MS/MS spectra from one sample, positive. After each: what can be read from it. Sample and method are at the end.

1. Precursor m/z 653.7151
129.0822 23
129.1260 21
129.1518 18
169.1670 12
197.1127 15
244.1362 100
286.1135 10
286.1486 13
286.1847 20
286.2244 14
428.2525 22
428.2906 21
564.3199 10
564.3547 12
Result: No confident match or formula. Elutes at 1.0 min.

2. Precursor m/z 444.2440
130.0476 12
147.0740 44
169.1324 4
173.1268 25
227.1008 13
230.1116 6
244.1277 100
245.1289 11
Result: Likely formula C19H33N5O7 ([M+H]+, ion C19H34N5O7+). Elutes at 1.0 min.
Candidates for C19H33N5O7 [M+H]+, with the chance of each: CCC(C)C(NC(=O)C(N)CO)C(=O)N1CCCC1C(=O)NC(CCC(N)=O)C(=O)O (in silico) 13%; CC(C)CC(NC(=O)C(N)CO)C(=O)N1CCCC1C(=O)NC(CCC(N)=O)C(=O)O (in silico) 6%; something else 81%
Peak assignments: m/z 169.1324 C9H17N2O+; m/z 173.1268 C8H17N2O2+; m/z 227.1008 C10H15N2O4+; m/z 230.1116 C9H16N3O4+; m/z 244.1277 C10H18N3O4+

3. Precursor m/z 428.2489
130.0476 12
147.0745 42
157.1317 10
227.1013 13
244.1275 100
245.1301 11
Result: Likely formula C19H33N5O6 ([M+H]+, ion C19H34N5O6+). Elutes at 1.0 min.
Candidates for C19H33N5O6 [M+H]+, with the chance of each: CCC(C)C(NC(=O)C(C)N)C(=O)N1CCCC1C(=O)NC(CCC(N)=O)C(=O)O (in silico) 14%; CC(C)CC(NC(=O)C(C)N)C(=O)N1CCCC1C(=O)NC(CCC(N)=O)C(=O)O (in silico) 9%; something else 77%
Peak assignments: m/z 227.1013 C10H15N2O4+; m/z 244.1275 C10H18N3O4+

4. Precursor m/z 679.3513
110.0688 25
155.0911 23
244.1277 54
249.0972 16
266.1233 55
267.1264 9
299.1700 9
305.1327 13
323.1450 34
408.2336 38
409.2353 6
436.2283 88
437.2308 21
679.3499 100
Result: Likely formula C29H46N10O9 ([M+H]+, ion C29H47N10O9+). Class: Polypeptides. Elutes at 1.1 min.
Candidates for C29H46N10O9 [M+H]+, with the chance of each: CC(C)CC(NC(=O)CNC(=O)C(CCC(N)=O)NC(=O)C(N)Cc1cnc[nH]1)C(=O)N1CCCC1C(=O)NC(CCC(N)=O)C(=O)O 46%; CCC(C)C(NC(=O)CNC(=O)C(CCC(N)=O)NC(=O)C(N)Cc1cnc[nH]1)C(=O)N1CCCC1C(=O)NC(CCC(N)=O)C(=O)O (in silico) 5%; something else 49%
Peak assignments: m/z 155.0911 C6H11N4O+; m/z 679.3499 C29H47N10O9+ (precursor)

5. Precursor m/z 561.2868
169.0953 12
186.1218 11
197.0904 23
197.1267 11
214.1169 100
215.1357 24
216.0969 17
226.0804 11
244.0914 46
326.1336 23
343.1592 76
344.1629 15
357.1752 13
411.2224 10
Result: Likely formula C23H40N6O10 ([M+H]+, ion C23H41N6O10+). Class: Carboxylic acids and derivatives. Elutes at 1.1 min.
Candidates for C23H40N6O10 [M+H]+, with the chance of each: CCC(C)C(NC(=O)C(CCC(=O)O)NC(=O)C(CC(N)=O)NC(=O)C(N)C(C)C)C(=O)NC(CO)C(=O)O (in silico) 15%; something else 85%
Peak assignments: m/z 169.0953 C8H13N2O2+; m/z 186.1218 C8H16N3O2+; m/z 197.0904 C9H13N2O3+; m/z 197.1267 C10H17N2O2+; m/z 214.1169 C9H16N3O3+; m/z 216.0969 C8H14N3O4+; m/z 226.0804 C9H12N3O4+; m/z 244.0914 C9H14N3O5+; m/z 326.1336 C14H20N3O6+

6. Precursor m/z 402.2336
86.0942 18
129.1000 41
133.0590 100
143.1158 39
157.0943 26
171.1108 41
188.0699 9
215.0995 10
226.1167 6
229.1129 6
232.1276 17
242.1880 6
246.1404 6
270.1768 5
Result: Likely formula C17H31N5O6 ([M+H]+, ion C17H32N5O6+). Class: Polypeptides. Elutes at 1.1 min.
Peak assignments: m/z 188.0699 C11H10NO2+; m/z 226.1167 C10H16N3O3+; m/z 229.1129 C5H17N4O6+; m/z 232.1276 C9H18N3O4+; m/z 270.1768 C8H24N5O5+

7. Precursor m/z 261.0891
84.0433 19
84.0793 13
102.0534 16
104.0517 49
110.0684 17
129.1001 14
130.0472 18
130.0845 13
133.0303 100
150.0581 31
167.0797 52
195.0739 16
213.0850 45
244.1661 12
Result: Likely formula C10H16N2O4S ([M+H]+, ion C10H17N2O4S+). Class: Carboxylic acids and derivatives. Elutes at 1.1 min.
Candidates for C10H16N2O4S [M+H]+, with the chance of each: PyroGlu-Met, CSCCC(NC(=O)C1CCC(=O)N1)C(=O)O 36%; something else 64%
Peak assignments: m/z 84.0433 C4H6NO+; m/z 84.0793 C5H10N+; m/z 102.0534 C4H8NO2+; m/z 104.0517 C4H10NS+; m/z 130.0845 C6H12NO2+; m/z 133.0303 C5H9O2S+; m/z 150.0581 C5H12NO2S+; m/z 167.0797 C8H11N2O2+; m/z 195.0739 C9H11N2O3+; m/z 213.0850 C9H13N2O4+

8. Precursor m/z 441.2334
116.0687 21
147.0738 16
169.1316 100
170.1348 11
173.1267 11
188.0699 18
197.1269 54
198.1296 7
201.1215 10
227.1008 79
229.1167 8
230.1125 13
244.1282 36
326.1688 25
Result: Likely formula C20H32N4O7 ([M+H]+, ion C20H33N4O7+). Elutes at 1.1 min.
Candidates for C20H32N4O7 [M+H]+, with the chance of each: CC(C)C(NC(=O)C1CCCN1)C(=O)NC(CCC(=O)O)C(=O)N1CCCC1C(=O)O (in silico) 14%; something else 86%
Peak assignments: m/z 169.1316 C9H17N2O+; m/z 173.1267 C8H17N2O2+; m/z 188.0699 C11H10NO2+; m/z 197.1269 C10H17N2O2+; m/z 201.1215 C9H17N2O3+; m/z 227.1008 C10H15N2O4+; m/z 229.1167 C10H17N2O4+; m/z 230.1125 C9H16N3O4+; m/z 244.1282 C10H18N3O4+; m/z 326.1688 C15H24N3O5+

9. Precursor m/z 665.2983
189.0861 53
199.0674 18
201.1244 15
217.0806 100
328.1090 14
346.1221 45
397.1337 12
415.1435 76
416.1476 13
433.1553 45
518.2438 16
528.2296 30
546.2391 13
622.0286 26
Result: Likely formula C26H44N6O14 ([M+H]+, ion C26H45N6O14+). Class: Polypeptides. Elutes at 1.2 min.
Peak assignments: m/z 546.2391 C22H36N5O11+

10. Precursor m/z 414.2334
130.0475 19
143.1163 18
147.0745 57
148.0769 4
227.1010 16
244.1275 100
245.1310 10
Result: Likely formula C18H31N5O6 ([M+H]+, ion C18H32N5O6+). Elutes at 1.2 min.
Candidates for C18H31N5O6 [M+H]+, with the chance of each: CCC(C)C(NC(=O)CN)C(=O)N1CCCC1C(=O)NC(CCC(N)=O)C(=O)O (in silico) 11%; CC(C)CC(NC(=O)CN)C(=O)N1CCCC1C(=O)NC(CCC(N)=O)C(=O)O (in silico) 5%; something else 84%
Peak assignments: m/z 143.1163 C7H15N2O+; m/z 227.1010 C10H15N2O4+; m/z 244.1275 C10H18N3O4+

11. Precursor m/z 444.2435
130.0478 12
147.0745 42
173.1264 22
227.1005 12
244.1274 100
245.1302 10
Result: Likely formula C19H33N5O7 ([M+H]+, ion C19H34N5O7+). Elutes at 1.4 min.
Candidates for C19H33N5O7 [M+H]+, with the chance of each: CCC(C)C(NC(=O)C(N)CO)C(=O)N1CCCC1C(=O)NC(CCC(N)=O)C(=O)O (in silico) 13%; CC(C)CC(NC(=O)C(N)CO)C(=O)N1CCCC1C(=O)NC(CCC(N)=O)C(=O)O (in silico) 6%; something else 81%
Peak assignments: m/z 227.1005 C10H15N2O4+; m/z 244.1274 C10H18N3O4+

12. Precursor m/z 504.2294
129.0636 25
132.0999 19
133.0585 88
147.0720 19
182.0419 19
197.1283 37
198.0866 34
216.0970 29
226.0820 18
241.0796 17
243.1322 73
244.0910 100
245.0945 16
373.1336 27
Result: Likely formula C20H33N5O10 ([M+H]+, ion C20H34N5O10+). Elutes at 1.4 min.
Peak assignments: m/z 197.1283 C10H17N2O2+; m/z 198.0866 C8H12N3O3+; m/z 216.0970 C8H14N3O4+; m/z 226.0820 C9H12N3O4+; m/z 241.0796 C10H13N2O5+; m/z 243.1322 C11H19N2O4+; m/z 244.0910 C9H14N3O5+; m/z 373.1336 C14H21N4O8+

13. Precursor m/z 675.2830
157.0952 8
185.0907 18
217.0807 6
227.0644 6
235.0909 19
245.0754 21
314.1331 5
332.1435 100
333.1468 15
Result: Likely formula C27H42N6O14 ([M+H]+, ion C27H43N6O14+). Class: Polypeptides. Elutes at 1.4 min.
Peak assignments: m/z 185.0907 C8H13N2O3+; m/z 227.0644 C9H11N2O5+; m/z 314.1331 C13H20N3O6+

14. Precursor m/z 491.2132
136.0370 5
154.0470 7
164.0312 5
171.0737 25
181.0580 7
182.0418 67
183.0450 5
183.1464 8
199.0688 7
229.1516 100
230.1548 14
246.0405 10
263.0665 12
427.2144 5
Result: Likely formula C20H34N4O8S ([M+H]+, ion C20H35N4O8S+). Class: Polypeptides. Elutes at 1.5 min.
Peak assignments: m/z 199.0688 C8H11N2O4+; m/z 229.1516 C11H21N2O3+; m/z 427.2144 C19H31N4O7+

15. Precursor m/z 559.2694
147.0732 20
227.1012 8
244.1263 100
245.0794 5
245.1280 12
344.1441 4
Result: Likely formula C23H38N6O10 ([M+H]+, ion C23H39N6O10+). Class: Polypeptides. Elutes at 1.6 min.
Peak assignments: m/z 344.1441 C14H22N3O7+

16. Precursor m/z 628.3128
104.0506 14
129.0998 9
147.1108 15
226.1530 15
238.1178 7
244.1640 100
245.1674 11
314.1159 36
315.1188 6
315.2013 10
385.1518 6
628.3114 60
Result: Likely formula C27H45N7O8S ([M+H]+, ion C27H46N7O8S+). Class: Polypeptides. Elutes at 1.6 min.
Candidates for C27H45N7O8S [M+H]+, with the chance of each: CSCCC(NC(=O)C(C)NC(=O)C1CCC(=O)N1)C(=O)NC(C)C(=O)N1CCCC1C(=O)NC(CCCCN)C(=O)O (in silico) 20%; something else 80%
Peak assignments: m/z 226.1530 C11H20N3O2+; m/z 238.1178 C11H16N3O3+; m/z 244.1640 C11H22N3O3+; m/z 315.2013 C14H27N4O4+; m/z 385.1518 C16H25N4O5S+; m/z 628.3114 C27H46N7O8S+ (precursor)

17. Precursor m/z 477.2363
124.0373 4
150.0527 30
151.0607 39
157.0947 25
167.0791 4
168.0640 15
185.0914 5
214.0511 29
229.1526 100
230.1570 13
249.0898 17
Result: The ion is C20H37N4O7S+. Class: Polypeptides. Elutes at 1.7 min.
Peak assignments: m/z 168.0640 C8H10NO3+; m/z 185.0914 C8H13N2O3+; m/z 214.0511 C9H12NO3S+; m/z 229.1526 C11H21N2O3+

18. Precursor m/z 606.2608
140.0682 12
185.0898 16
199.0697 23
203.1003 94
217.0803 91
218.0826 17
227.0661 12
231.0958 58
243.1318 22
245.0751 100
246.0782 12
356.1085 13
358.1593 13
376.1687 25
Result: Likely formula C24H39N5O13 ([M+H]+, ion C24H40N5O13+). Elutes at 1.7 min.
Peak assignments: m/z 199.0697 C8H11N2O4+; m/z 217.0803 C8H13N2O5+; m/z 227.0661 C9H11N2O5+; m/z 231.0958 C9H15N2O5+; m/z 243.1318 C11H19N2O4+; m/z 245.0751 C9H13N2O6+; m/z 356.1085 C14H18N3O8+; m/z 358.1593 C15H24N3O7+

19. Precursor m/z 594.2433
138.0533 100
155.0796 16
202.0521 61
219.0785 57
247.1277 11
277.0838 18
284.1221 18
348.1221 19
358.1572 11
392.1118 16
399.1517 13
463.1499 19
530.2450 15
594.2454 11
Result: Likely formula C23H39N5O11S ([M+H]+, ion C23H40N5O11S+). Elutes at 1.7 min.
Peak assignments: m/z 138.0533 C7H8NO2+; m/z 202.0521 C8H12NO3S+; m/z 247.1277 C10H19N2O5+; m/z 392.1118 C14H22N3O8S+; m/z 594.2454 C23H40N5O11S+ (precursor)

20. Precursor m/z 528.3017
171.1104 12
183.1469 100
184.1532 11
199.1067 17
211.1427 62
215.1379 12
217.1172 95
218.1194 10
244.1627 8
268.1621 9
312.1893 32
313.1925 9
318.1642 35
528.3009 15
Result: Likely formula C24H41N5O8 ([M+H]+, ion C24H42N5O8+). Class: Polypeptides. Elutes at 1.8 min.
Candidates for C24H41N5O8 [M+H]+, with the chance of each: CC(C)CC(NC(=O)C1CCCN1)C(=O)NC(C(=O)N1CCCC1C(=O)NC(C(=O)O)C(C)O)C(C)O (in silico) 13%; CCC(C)C(NC(=O)C1CCCN1)C(=O)NC(C(=O)N1CCCC1C(=O)NC(C(=O)O)C(C)O)C(C)O (in silico) 5%; something else 82%
Peak assignments: m/z 199.1067 C9H15N2O3+; m/z 211.1427 C11H19N2O2+; m/z 215.1379 C10H19N2O3+; m/z 217.1172 C9H17N2O4+; m/z 244.1627 C11H22N3O3+; m/z 312.1893 C15H26N3O4+; m/z 318.1642 C13H24N3O6+; m/z 528.3009 C24H42N5O8+ (precursor)

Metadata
Organism or sample type: Staphylococcus aureus
Mass spectrometer: impact
Study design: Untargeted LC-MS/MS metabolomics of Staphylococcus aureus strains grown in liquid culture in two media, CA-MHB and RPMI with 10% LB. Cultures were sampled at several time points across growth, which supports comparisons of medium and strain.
Time: 0.5 h
Method: positive polarity, MS2
Medium: CA-MHB
Strain: LAC
Data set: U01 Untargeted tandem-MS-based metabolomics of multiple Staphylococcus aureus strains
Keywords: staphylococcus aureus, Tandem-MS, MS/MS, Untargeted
